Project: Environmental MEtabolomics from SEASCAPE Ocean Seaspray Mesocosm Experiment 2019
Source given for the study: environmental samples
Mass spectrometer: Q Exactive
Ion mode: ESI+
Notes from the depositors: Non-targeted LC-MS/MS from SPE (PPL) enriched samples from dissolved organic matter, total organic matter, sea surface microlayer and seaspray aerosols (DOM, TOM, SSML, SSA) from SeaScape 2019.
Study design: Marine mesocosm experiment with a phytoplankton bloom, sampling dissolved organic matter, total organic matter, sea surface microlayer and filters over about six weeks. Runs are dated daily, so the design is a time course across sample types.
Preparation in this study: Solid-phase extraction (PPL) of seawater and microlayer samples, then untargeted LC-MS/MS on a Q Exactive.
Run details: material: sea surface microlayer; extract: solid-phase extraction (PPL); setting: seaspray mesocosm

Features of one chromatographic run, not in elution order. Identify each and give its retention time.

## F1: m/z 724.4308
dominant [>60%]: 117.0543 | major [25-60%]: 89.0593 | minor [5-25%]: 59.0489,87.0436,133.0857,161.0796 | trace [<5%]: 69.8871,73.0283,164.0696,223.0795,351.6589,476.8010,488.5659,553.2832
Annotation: Likely formula C31H62O17 ([M+NH4]+, ion C31H66NO17+). Likely class: Carboxylic acids and derivatives. Retention time: 532 s.
Ranked candidates for C31H62O17 [M+NH4]+: COC(=O)COCCOCCOCCOCCOCCOCCOCCOCCOCCOCCOCCOCCOCCOCCO: 44% | O=C(O)CCOCCOCCOCCOCCOCCOCCOCCOCCOCCOCCOCCOCCOCCOCCO: 9% | other: 47%
Peak formulas, by exact mass: 161.0796: C7H13O4+ | 133.0857: C6H13O3+ | 117.0543: C5H9O3+ | 89.0593: C4H9O2+ | 87.0436: C4H7O2+ | 73.0283: C3H5O2+ | 59.0489: C3H7O+

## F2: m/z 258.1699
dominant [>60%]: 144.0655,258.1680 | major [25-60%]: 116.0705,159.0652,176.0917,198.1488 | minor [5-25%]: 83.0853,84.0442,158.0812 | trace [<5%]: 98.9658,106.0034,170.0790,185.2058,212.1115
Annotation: Likely formula C13H23NO4 ([M+H]+, ion C13H24NO4+). Likely class: Carboxylic acids and derivatives. Retention time: 245 s.
Ranked candidates for C13H23NO4 [M+H]+: COC(=O)CCC(NC1CCCCC1)C(=O)OC (in silico): 19% | other: 81%
Peak formulas, by exact mass: 258.1680: C13H24NO4+ (precursor) | 198.1488: C11H20NO2+ loss of C2H4O2 | 176.0917: C7H14NO4+ loss of C6H10 | 159.0652: C7H11O4+ loss of C6H13N | 158.0812: C7H12NO3+ | 144.0655: C6H10NO3+ | 116.0705: C5H10NO2+ | 84.0442: C4H6NO+ | 83.0853: C6H11+

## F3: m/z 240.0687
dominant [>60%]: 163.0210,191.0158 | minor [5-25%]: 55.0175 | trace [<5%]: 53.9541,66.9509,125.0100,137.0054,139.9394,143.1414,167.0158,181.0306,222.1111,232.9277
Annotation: Ion formula C11H14NO3S+; adduct and structure open. Retention time: 400 s.
Peak formulas, by exact mass: 191.0158: C10H7O2S+ loss of CH7NO | 163.0210: C9H7OS+ loss of C2H7NO2 | 55.0175: C3H3O+

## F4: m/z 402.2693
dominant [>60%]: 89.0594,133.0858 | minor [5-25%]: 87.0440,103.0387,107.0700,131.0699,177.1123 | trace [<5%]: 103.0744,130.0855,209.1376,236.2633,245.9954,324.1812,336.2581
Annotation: Likely formula C17H36O9 ([M+NH4]+, ion C17H40NO9+). Likely class: Organooxygen compounds. Retention time: 301 s.
Ranked candidates for C17H36O9 [M+NH4]+: COCCOCCOCCOCCOCCOCCOCCOCCO: 23% | OCCOCCOCCOCCCOCCOCCOCCOCCO (in silico): 6% | OCCOCCOCCCOCCOCCOCCOCCOCCO (in silico): 3% | other: 68%
Peak formulas, by exact mass: 177.1123: C8H17O4+ | 133.0858: C6H13O3+ | 131.0699: C6H11O3+ | 107.0700: C4H11O3+ | 103.0387: C4H7O3+ | 89.0594: C4H9O2+ | 87.0440: C4H7O2+

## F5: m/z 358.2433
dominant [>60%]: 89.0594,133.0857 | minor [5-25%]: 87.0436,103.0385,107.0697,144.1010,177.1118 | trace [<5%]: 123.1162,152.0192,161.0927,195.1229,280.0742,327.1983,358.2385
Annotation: Likely formula C15H32O8 ([M+NH4]+, ion C15H36NO8+). Likely class: Organooxygen compounds. Retention time: 269 s.
Ranked candidates for C15H32O8 [M+NH4]+: COCCOCCOCCOCCOCCOCCOCCO: 30% | OCCCOCCOCCOCCOCCOCCOCCO: 19% | CC(O)COCCOCCOCCOCCOCCOCCO: 17% | CC(CO)OCCOCCOCCOCCOCCOCCO (in silico): 3% | other: 31%
Peak formulas, by exact mass: 358.2385: C15H36NO8+ (precursor) | 177.1118: C8H17O4+ | 133.0857: C6H13O3+ | 107.0697: C4H11O3+ | 103.0385: C4H7O3+ | 89.0594: C4H9O2+ | 87.0436: C4H7O2+

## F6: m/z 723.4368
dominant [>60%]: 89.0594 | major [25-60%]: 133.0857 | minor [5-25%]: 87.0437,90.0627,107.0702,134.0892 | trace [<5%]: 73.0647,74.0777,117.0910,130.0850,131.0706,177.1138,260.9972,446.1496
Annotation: Best structure, with high confidence: HO-PEG16-OH, OCCOCCOCCOCCOCCOCCOCCOCCOCCOCCOCCOCCOCCOCCOCCOCCO (C32H66O17, [M+H]+). Likely class: Organooxygen compounds. Retention time: 479 s.
Ranked candidates for C32H66O17 [M+H]+: HO-PEG16-OH, OCCOCCOCCOCCOCCOCCOCCOCCOCCOCCOCCOCCOCCOCCOCCOCCO: 94% | other: 6%
Peak formulas, by exact mass: 133.0857: C6H13O3+ (piece *CCOCCOCCO) | 107.0702: C4H11O3+ (piece *OCCOCCO) | 89.0594: C4H9O2+ (piece *CCOCCO) | 87.0437: C4H7O2+

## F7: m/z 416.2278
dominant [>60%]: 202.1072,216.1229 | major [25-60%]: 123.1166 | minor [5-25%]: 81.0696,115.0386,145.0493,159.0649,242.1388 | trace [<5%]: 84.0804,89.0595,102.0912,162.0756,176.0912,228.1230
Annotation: Ion formula C20H34NO8+; adduct and structure open. Retention time: 282 s.
Peak formulas, by exact mass: 242.1388: C12H20NO4+ | 228.1230: C11H18NO4+ | 216.1229: C10H18NO4+ | 202.1072: C9H16NO4+ | 176.0912: C7H14NO4+ | 159.0649: C7H11O4+ | 145.0493: C6H9O4+ | 123.1166: C9H15+ | 115.0386: C5H7O3+ | 102.0912: C5H12NO+ | 81.0696: C6H9+

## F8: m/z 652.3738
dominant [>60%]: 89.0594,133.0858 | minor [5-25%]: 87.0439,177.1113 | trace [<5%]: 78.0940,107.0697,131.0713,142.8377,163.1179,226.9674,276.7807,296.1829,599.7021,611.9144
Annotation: Likely formula C27H54O16 ([M+NH4]+, ion C27H58NO16+). Likely class: Organooxygen compounds. Retention time: 377 s.
Ranked candidates for C27H54O16 [M+NH4]+: OCCOCCOCCOCCOCCOCCOCCOCCOCCOCCOCCOC1OCC(O)C(O)C1O (in silico): 13% | OCCOCCOCCOCCOCCOCCOCCOCCOCCOCCOCCOC1OC(CO)C(O)C1O (in silico): 3% | COC(=O)C(O)C(O)COCCOCCOCCOCCOCCOCCOCCOCCOCCOCCOCCO (in silico): 3% | other: 81%
Peak formulas, by exact mass: 177.1113: C8H17O4+ | 133.0858: C6H13O3+ | 89.0594: C4H9O2+ | 87.0439: C4H7O2+

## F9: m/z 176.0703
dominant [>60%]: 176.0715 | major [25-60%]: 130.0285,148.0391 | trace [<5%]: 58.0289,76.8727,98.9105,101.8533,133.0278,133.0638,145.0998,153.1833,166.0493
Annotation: Ion formula C10H10NO2+; adduct and structure open. Retention time: 226 s.
Peak formulas, by exact mass: 176.0715: C10H10NO2+ (precursor) | 148.0391: C8H6NO2+ loss of C2H4 | 133.0278: C8H5O2+ loss of C2H5N

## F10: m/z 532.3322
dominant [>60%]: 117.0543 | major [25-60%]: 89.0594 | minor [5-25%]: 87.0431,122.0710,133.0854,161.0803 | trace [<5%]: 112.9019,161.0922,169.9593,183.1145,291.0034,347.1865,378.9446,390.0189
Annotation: Likely formula C23H46O12 ([M+NH4]+, ion C23H50NO12+). Likely class: Carboxylic acids and derivatives. Retention time: 438 s.
Ranked candidates for C23H46O12 [M+NH4]+: CCOCCOCCOCCOCCOCCOCCOCCOCCOCCOCC(=O)OC: 30% | CCOC(=O)CCOCCOCCOCCOCCOCCOCCOCCOCCOCCO: 8% | other: 62%
Peak formulas, by exact mass: 161.0803: C7H13O4+ | 133.0854: C6H13O3+ | 117.0543: C5H9O3+ | 89.0594: C4H9O2+ | 87.0431: C4H7O2+

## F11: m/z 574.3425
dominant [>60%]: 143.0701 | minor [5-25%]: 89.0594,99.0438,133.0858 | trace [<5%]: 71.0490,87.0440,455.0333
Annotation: Likely formula C25H48O13 ([M+NH4]+, ion C25H52NO13+). Retention time: 491 s.
Ranked candidates for C25H48O13 [M+NH4]+: C=CC(=O)OCCOCCOCCOCCOCCOCCOCCOCCOCCOCCOCCO: 20% | CC(=O)CCC(=O)OCCOCCOCCOCCOCCOCCOCCOCCOCCOCCO (in silico): 13% | other: 67%
Peak formulas, by exact mass: 143.0701: C7H11O3+ | 133.0858: C6H13O3+ | 99.0438: C5H7O2+ | 89.0594: C4H9O2+

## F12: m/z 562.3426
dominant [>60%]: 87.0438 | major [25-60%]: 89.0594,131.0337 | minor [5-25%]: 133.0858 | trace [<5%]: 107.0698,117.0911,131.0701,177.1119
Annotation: Likely formula C24H48O13 ([M+NH4]+, ion C24H52NO13+). Likely class: Organooxygen compounds. Retention time: 484 s.
Ranked candidates for C24H48O13 [M+NH4]+: CC(=O)OCCOCCOCCOCCOCCOCCOCCOCCOCCOCCOCCO (in silico): 22% | other: 78%
Peak formulas, by exact mass: 133.0858: C6H13O3+ | 131.0337: C5H7O4+ | 89.0594: C4H9O2+ | 87.0438: C4H7O2+

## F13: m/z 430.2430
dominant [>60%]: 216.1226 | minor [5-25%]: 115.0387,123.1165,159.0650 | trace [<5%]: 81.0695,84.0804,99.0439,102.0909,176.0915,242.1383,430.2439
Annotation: Ion formula C21H36NO8+; adduct and structure open. Likely class: Carboxylic acids and derivatives. Retention time: 363 s.
Peak formulas, by exact mass: 430.2439: C21H36NO8+ (precursor) | 242.1383: C12H20NO4+ | 216.1226: C10H18NO4+ | 159.0650: C7H11O4+ | 123.1165: C9H15+ | 115.0387: C5H7O3+

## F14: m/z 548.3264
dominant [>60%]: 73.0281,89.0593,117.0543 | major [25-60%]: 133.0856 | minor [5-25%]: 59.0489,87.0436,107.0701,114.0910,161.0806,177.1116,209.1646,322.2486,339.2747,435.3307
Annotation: Likely formula C23H46O13 ([M+NH4]+, ion C23H50NO13+). Likely class: Carboxylic acids and derivatives. Retention time: 456 s.
Ranked candidates for C23H46O13 [M+NH4]+: O=C(O)CCOCCOCCOCCOCCOCCOCCOCCOCCOCCOCCO: 23% | COC(=O)COCCOCCOCCOCCOCCOCCOCCOCCOCCOCCO: 7% | O=COCCOCCOCCOCCOCCOCCOCCOCCOCCOCCOCCO (in silico): 6% | other: 64%
Peak formulas, by exact mass: 322.2486: C20H34O3+• | 177.1116: C8H17O4+ | 161.0806: C7H13O4+ | 133.0856: C6H13O3+ | 117.0543: C5H9O3+ | 107.0701: C4H11O3+ | 89.0593: C4H9O2+ | 87.0436: C4H7O2+ | 73.0281: C3H5O2+ | 59.0489: C3H7O+

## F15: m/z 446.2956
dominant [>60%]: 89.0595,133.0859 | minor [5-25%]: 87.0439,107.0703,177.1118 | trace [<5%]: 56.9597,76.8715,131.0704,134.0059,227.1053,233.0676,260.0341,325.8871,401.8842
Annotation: Likely formula C19H40O10 ([M+NH4]+, ion C19H44NO10+). Likely class: Organooxygen compounds. Retention time: 328 s.
Ranked candidates for C19H40O10 [M+NH4]+: CC(O)COCCOCCOCCOCCOCCOCCOCCOCCO: 27% | CC(CO)OCCOCCOCCOCCOCCOCCOCCOCCO (in silico): 9% | nonaethylene glycol monomethyl ether, COCCOCCOCCOCCOCCOCCOCCOCCOCCO: 7% | OCCCOCCOCCOCCOCCOCCOCCOCCOCCO (in silico): 4% | other: 53%
Peak formulas, by exact mass: 177.1118: C8H17O4+ | 133.0859: C6H13O3+ | 107.0703: C4H11O3+ | 89.0595: C4H9O2+ | 87.0439: C4H7O2+

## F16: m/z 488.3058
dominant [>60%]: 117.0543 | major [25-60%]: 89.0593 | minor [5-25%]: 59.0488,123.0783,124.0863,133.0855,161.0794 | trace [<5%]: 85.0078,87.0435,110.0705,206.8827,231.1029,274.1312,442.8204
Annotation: Likely formula C21H42O11 ([M+NH4]+, ion C21H46NO11+). Likely class: Carboxylic acids and derivatives. Retention time: 415 s.
Ranked candidates for C21H42O11 [M+NH4]+: CCOCCOCCOCCOCCOCCOCCOCCOCCOCC(=O)OC: 38% | CCOC(=O)CCOCCOCCOCCOCCOCCOCCOCCOCCO: 25% | other: 37%
Peak formulas, by exact mass: 161.0794: C7H13O4+ | 133.0855: C6H13O3+ | 117.0543: C5H9O3+ | 89.0593: C4H9O2+ | 59.0488: C3H7O+

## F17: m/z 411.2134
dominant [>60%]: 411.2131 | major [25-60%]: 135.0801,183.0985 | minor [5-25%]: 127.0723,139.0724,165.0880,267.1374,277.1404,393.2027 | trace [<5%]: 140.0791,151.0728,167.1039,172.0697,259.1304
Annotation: Likely formula C21H26N6O3 ([M+H]+, ion C21H27N6O3+). Likely class: Benzene and substituted derivatives. Retention time: 528 s.
Ranked candidates for C21H26N6O3 [M+H]+: CC(C)(c1ccc(O)cc1)c1ccc(OCC(O)CNc2nc(N)nc(N)n2)cc1 (in silico): 21% | other: 79%
Peak formulas, by exact mass: 411.2131: C21H27N6O3+ (precursor) | 393.2027: C21H25N6O2+ loss of H2O | 277.1404: C12H17N6O2+ | 259.1304: C12H15N6O+ | 183.0985: C6H11N6O+ | 167.1039: C6H11N6+ | 165.0880: C6H9N6+ | 135.0801: C9H11O+

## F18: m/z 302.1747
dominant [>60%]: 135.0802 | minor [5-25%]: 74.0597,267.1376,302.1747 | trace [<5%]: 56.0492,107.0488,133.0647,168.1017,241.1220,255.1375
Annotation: Ion formula C18H24NO3+; adduct and structure open. Likely class: Benzene and substituted derivatives. Retention time: 467 s.
Peak formulas, by exact mass: 302.1747: C18H24NO3+ (precursor) | 267.1376: C18H19O2+ loss of H2O + NH3 | 135.0802: C9H11O+ | 74.0597: C3H8NO+
